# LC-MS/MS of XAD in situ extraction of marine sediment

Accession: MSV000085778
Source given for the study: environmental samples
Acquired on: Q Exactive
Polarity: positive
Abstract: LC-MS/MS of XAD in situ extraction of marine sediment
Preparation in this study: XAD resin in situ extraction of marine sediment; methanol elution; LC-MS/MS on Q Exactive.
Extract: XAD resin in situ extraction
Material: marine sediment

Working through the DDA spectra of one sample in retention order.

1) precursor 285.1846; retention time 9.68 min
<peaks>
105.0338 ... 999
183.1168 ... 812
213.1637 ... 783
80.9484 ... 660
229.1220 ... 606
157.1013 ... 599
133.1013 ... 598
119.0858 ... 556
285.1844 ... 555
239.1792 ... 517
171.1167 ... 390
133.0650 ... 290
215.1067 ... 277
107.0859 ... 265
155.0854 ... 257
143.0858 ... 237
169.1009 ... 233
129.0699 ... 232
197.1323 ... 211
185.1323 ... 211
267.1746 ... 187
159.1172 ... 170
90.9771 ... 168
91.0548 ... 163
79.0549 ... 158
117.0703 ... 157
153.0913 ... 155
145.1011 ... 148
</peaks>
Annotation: Ion formula C19H25O2+; adduct and structure open. (p = 1.00).
Assigned peaks: 79.0549 C6H7+ | 91.0548 C7H7+ | 105.0338 C7H5O+ | 107.0859 C8H11+ | 117.0703 C9H9+ | 119.0858 C9H11+ | 129.0699 C10H9+ | 133.0650 C9H9O+ | 133.1013 C10H13+ | 143.0858 C11H11+ | 145.1011 C11H13+ | 153.0913 C9H13O2+ | 155.0854 C12H11+ | 157.1013 C12H13+ | 159.1172 C12H15+ | 169.1009 C13H13+ | 171.1167 C13H15+ | 183.1168 C14H15+ | 185.1323 C14H17+ | 197.1323 C15H17+ (C4H8O2 lost) | 213.1637 C16H21+ (C3H4O2 lost) | 215.1067 C14H15O2+ (C5H10 lost) | 229.1220 C15H17O2+ (C4H8 lost) | 239.1792 C18H23+ (CH2O2 lost) | 267.1746 C19H23O+ (H2O lost) | 285.1844 C19H25O2+ (precursor)

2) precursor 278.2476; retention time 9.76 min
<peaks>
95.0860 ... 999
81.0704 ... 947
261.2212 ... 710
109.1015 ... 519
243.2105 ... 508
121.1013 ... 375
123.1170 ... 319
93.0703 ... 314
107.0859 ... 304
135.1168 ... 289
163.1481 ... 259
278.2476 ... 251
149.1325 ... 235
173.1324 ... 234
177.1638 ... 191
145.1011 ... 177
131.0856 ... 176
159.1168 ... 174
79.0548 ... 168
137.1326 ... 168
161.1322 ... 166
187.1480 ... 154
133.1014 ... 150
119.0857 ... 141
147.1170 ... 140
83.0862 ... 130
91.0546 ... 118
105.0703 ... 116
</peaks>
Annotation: Ion formula C18H32NO+; adduct and structure open. (p = 0.96).
Assigned peaks: 79.0548 C6H7+ | 81.0704 C6H9+ | 83.0862 C6H11+ | 91.0546 C7H7+ | 93.0703 C7H9+ | 95.0860 C7H11+ | 105.0703 C8H9+ | 107.0859 C8H11+ | 109.1015 C8H13+ | 119.0857 C9H11+ | 121.1013 C9H13+ | 123.1170 C9H15+ | 131.0856 C10H11+ | 133.1014 C10H13+ | 135.1168 C10H15+ | 137.1326 C10H17+ | 145.1011 C11H13+ | 147.1170 C11H15+ | 149.1325 C11H17+ | 161.1322 C12H17+ | 163.1481 C12H19+ | 177.1638 C13H21+ | 243.2105 C18H27+ (H2O + NH3 lost) | 261.2212 C18H29O+ (NH3 lost) | 278.2476 C18H32NO+ (precursor)

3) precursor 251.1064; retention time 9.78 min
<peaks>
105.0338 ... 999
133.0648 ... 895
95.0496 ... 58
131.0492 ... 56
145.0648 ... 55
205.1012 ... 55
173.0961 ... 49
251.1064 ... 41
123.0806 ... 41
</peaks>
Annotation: Ion formula C17H15O2+; adduct and structure open. (p = 0.99).
Assigned peaks: 95.0496 C6H7O+ | 105.0338 C7H5O+ | 131.0492 C9H7O+ | 133.0648 C9H9O+ | 145.0648 C10H9O+ | 205.1012 C16H13+ (CH2O2 lost) | 251.1064 C17H15O2+ (precursor)

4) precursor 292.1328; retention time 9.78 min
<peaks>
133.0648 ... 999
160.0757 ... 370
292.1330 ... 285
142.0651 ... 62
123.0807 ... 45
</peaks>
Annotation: Ion formula C19H18NO2+; adduct and structure open. (p = 0.97).
Assigned peaks: 123.0807 C8H11O+ | 133.0648 C9H9O+ | 142.0651 C10H8N+ | 160.0757 C10H10NO+ | 292.1330 C19H18NO2+ (precursor)

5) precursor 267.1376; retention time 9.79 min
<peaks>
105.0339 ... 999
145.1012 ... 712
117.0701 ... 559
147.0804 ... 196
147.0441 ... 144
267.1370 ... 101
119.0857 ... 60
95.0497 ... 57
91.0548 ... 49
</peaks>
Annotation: Likely formula C18H18O2 ([M+H]+, ion C18H19O2+). (p = 0.78).
Assigned peaks: 91.0548 C7H7+ | 95.0497 C6H7O+ | 105.0339 C7H5O+ | 117.0701 C9H9+ | 119.0857 C9H11+ | 145.1012 C11H13+ | 147.0441 C9H7O2+ | 147.0804 C10H11O+ | 267.1370 C18H19O2+ (precursor)

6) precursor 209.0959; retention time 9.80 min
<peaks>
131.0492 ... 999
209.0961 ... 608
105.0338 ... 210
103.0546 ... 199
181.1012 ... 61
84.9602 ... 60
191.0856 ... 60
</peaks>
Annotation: Likely formula C15H12O ([M+H]+, ion C15H13O+). Class: Linear 1,3-diarylpropanoids. (p = 0.99).
Assigned peaks: 103.0546 C8H7+ | 105.0338 C7H5O+ | 131.0492 C9H7O+ (C6H6 lost) | 181.1012 C14H13+ (CO lost) | 191.0856 C15H11+ (H2O lost) | 209.0961 C15H13O+ (precursor)
Candidates for C15H12O [M+H]+, with the chance of each: Chalcone, O=C(C=Cc1ccccc1)c1ccccc1, p=0.49 | none of these, p=0.51

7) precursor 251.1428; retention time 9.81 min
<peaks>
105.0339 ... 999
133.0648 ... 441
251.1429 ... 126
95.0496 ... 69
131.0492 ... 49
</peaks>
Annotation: Ion formula C18H19O+; adduct and structure open. (p = 0.99).
Assigned peaks: 95.0496 C6H7O+ | 105.0339 C7H5O+ | 131.0492 C9H7O+ | 133.0648 C9H9O+ | 251.1429 C18H19O+ (precursor)

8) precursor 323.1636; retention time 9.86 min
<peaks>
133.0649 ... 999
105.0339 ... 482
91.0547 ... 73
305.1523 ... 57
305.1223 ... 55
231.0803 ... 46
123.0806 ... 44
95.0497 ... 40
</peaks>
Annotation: Best ion formula, uncertain: C21H23O3+. (p = 0.81).
Assigned peaks: 91.0547 C7H7+ | 95.0497 C6H7O+ | 105.0339 C7H5O+ | 123.0806 C8H11O+ | 133.0649 C9H9O+

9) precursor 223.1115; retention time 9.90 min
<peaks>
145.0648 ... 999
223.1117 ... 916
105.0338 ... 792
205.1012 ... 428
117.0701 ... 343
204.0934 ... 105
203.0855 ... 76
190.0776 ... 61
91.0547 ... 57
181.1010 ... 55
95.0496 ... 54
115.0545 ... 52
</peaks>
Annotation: Level 3: related to the [M+H]+ ion of a known compound, Cc1ccc(C=CC(=O)c2ccccc2)c(C)c1, with -CH2 (-14.0157 Da). (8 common, 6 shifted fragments) So [M+H]+ of C16H14O. Suggests one CH2 fewer (demethylated form or lower homolog). The formula is firmer than the structure.
Assigned peaks: 91.0547 C7H7+ | 95.0496 C6H7O+ | 105.0338 C7H5O+ | 115.0545 C9H7+ | 117.0701 C9H9+ | 145.0648 C10H9O+ (C6H6 lost) | 181.1010 C14H13+ (C2H2O lost) | 204.0934 C16H12+• | 205.1012 C16H13+ (H2O lost) | 223.1117 C16H15O+ (precursor)

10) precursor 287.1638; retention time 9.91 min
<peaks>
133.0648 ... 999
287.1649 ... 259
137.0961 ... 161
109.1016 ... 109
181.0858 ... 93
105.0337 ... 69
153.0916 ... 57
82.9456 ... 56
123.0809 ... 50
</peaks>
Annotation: Ion formula C18H23O3+; adduct and structure open. (p = 0.99).
Assigned peaks: 105.0337 C7H5O+ | 109.1016 C8H13+ | 123.0809 C8H11O+ | 133.0648 C9H9O+ | 137.0961 C9H13O+ | 153.0916 C9H13O2+ | 181.0858 C10H13O3+ | 287.1649 C18H23O3+ (precursor)

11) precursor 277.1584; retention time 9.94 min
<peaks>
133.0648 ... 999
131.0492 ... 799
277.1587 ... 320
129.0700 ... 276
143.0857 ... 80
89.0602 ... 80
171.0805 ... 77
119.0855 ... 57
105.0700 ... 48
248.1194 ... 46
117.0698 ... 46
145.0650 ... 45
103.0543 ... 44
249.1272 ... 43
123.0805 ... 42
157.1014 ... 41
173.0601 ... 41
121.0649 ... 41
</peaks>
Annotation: Best ion formula, uncertain: C20H21O+. (p = 0.90).
Assigned peaks: 103.0543 C8H7+ | 105.0700 C8H9+ | 117.0698 C9H9+ | 119.0855 C9H11+ | 121.0649 C8H9O+ | 123.0805 C8H11O+ | 129.0700 C10H9+ | 131.0492 C9H7O+ | 133.0648 C9H9O+ | 143.0857 C11H11+ | 145.0650 C10H9O+ | 157.1014 C12H13+ | 171.0805 C12H11O+ | 249.1272 C18H17O+ (C2H4 lost) | 277.1587 C20H21O+ (precursor)

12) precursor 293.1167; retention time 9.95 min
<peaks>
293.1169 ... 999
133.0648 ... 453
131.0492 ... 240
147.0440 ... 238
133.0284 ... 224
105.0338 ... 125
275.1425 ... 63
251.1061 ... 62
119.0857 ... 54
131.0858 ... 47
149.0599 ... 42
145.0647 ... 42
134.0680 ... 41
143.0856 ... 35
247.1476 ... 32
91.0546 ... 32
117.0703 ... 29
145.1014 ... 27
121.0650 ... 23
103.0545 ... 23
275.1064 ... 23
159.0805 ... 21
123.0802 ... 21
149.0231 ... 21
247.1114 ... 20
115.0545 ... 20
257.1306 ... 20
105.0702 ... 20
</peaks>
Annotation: Ion formula C19H17O3+; adduct and structure open. (p = 0.98).
Assigned peaks: 91.0546 C7H7+ | 103.0545 C8H7+ | 105.0338 C7H5O+ | 105.0702 C8H9+ | 115.0545 C9H7+ | 117.0703 C9H9+ | 119.0857 C9H11+ | 121.0650 C8H9O+ | 123.0802 C8H11O+ | 131.0492 C9H7O+ | 131.0858 C10H11+ | 133.0284 C8H5O2+ | 133.0648 C9H9O+ | 143.0856 C11H11+ | 145.0647 C10H9O+ | 145.1014 C11H13+ | 147.0440 C9H7O2+ | 149.0231 C8H5O3+ | 149.0599 C9H9O2+ | 159.0805 C11H11O+ | 293.1169 C19H17O3+ (precursor)

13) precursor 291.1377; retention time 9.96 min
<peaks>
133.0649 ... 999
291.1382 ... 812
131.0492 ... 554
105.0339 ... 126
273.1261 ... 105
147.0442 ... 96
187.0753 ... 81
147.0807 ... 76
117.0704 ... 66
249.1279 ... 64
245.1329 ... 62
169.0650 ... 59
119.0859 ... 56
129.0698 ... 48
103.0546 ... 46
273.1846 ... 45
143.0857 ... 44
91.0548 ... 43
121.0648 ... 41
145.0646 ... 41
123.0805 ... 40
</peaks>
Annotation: Ion formula C20H19O2+; adduct and structure open. (p = 0.99).
Assigned peaks: 91.0548 C7H7+ | 103.0546 C8H7+ | 105.0339 C7H5O+ | 117.0704 C9H9+ | 119.0859 C9H11+ | 121.0648 C8H9O+ | 123.0805 C8H11O+ | 129.0698 C10H9+ | 131.0492 C9H7O+ | 133.0649 C9H9O+ | 143.0857 C11H11+ | 145.0646 C10H9O+ | 147.0442 C9H7O2+ | 147.0807 C10H11O+ | 169.0650 C12H9O+ | 187.0753 C12H11O2+ | 245.1329 C19H17+ (CH2O2 lost) | 249.1279 C18H17O+ (C2H2O lost) | 291.1382 C20H19O2+ (precursor)

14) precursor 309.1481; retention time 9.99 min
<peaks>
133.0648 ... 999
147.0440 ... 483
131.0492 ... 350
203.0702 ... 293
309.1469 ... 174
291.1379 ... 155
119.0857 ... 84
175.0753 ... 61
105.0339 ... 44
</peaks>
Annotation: Ion formula C20H21O3+; adduct and structure open. (p = 0.99).
Assigned peaks: 105.0339 C7H5O+ | 119.0857 C9H11+ | 131.0492 C9H7O+ | 133.0648 C9H9O+ | 147.0440 C9H7O2+ | 175.0753 C11H11O2+ | 203.0702 C12H11O3+ | 291.1379 C20H19O2+ (H2O lost) | 309.1469 C20H21O3+ (precursor)

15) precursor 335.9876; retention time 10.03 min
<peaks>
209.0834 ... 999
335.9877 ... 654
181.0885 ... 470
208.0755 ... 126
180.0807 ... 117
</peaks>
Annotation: No annotation.

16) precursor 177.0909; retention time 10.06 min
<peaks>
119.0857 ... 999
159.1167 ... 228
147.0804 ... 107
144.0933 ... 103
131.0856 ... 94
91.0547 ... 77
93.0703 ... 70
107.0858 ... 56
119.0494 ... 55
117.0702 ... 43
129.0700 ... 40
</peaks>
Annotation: Ion formula C11H13O2+; adduct and structure open. (p = 1.00).
Assigned peaks: 91.0547 C7H7+ (C4H6O2 lost) | 93.0703 C7H9+ (C4H4O2 lost) | 107.0858 C8H11+ (C3H2O2 lost) | 117.0702 C9H9+ (C2H4O2 lost) | 119.0494 C8H7O+ (C3H6O lost) | 119.0857 C9H11+ (C2H2O2 lost) | 129.0700 C10H9+ (CH4O2 lost) | 131.0856 C10H11+ (CH2O2 lost) | 147.0804 C10H11O+ (CH2O lost)

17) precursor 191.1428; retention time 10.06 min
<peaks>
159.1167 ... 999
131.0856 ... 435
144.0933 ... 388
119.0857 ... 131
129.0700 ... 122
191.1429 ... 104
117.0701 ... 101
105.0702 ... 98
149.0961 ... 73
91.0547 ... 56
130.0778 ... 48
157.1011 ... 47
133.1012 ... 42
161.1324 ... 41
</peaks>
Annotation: Ion formula C13H19O+; adduct and structure open. Class: Benzene and substituted derivatives. (p = 1.00).
Assigned peaks: 91.0547 C7H7+ | 105.0702 C8H9+ (C5H10O lost) | 117.0701 C9H9+ (C4H10O lost) | 119.0857 C9H11+ (C4H8O lost) | 129.0700 C10H9+ (C3H10O lost) | 131.0856 C10H11+ (C3H8O lost) | 133.1012 C10H13+ (C3H6O lost) | 144.0933 C11H12+• | 149.0961 C10H13O+ (C3H6 lost) | 157.1011 C12H13+ (CH6O lost) | 159.1167 C12H15+ (CH4O lost) | 161.1324 C12H17+ (CH2O lost) | 191.1429 C13H19O+ (precursor)

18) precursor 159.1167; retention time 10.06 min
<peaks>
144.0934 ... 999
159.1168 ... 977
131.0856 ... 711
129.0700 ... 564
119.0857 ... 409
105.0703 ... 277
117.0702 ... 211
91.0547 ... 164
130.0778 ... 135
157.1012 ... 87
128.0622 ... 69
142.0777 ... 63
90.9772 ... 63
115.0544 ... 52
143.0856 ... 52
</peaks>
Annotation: Ion formula C12H15+; adduct and structure open. (p = 1.00) May be an in-source fragment of 17.
Assigned peaks: 91.0547 C7H7+ (C5H8 lost) | 105.0703 C8H9+ (C4H6 lost) | 115.0544 C9H7+ (C3H8 lost) | 117.0702 C9H9+ (C3H6 lost) | 119.0857 C9H11+ (C3H4 lost) | 129.0700 C10H9+ (C2H6 lost) | 130.0778 C10H10+• | 131.0856 C10H11+ (C2H4 lost) | 143.0856 C11H11+ (CH4 lost) | 144.0934 C11H12+• | 159.1168 C12H15+ (precursor)

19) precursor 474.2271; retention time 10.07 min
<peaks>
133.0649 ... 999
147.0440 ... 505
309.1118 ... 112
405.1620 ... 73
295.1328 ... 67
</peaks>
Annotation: No annotation.

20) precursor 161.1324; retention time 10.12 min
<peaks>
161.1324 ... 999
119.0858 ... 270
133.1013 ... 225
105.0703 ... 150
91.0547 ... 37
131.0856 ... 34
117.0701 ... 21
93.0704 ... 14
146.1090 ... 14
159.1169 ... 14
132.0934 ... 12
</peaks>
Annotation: Ion formula C12H17+; adduct and structure open. (p = 1.00).
Assigned peaks: 91.0547 C7H7+ (C5H10 lost) | 93.0704 C7H9+ (C5H8 lost) | 105.0703 C8H9+ (C4H8 lost) | 117.0701 C9H9+ (C3H8 lost) | 119.0858 C9H11+ (C3H6 lost) | 131.0856 C10H11+ (C2H6 lost) | 133.1013 C10H13+ (C2H4 lost) | 161.1324 C12H17+ (precursor)
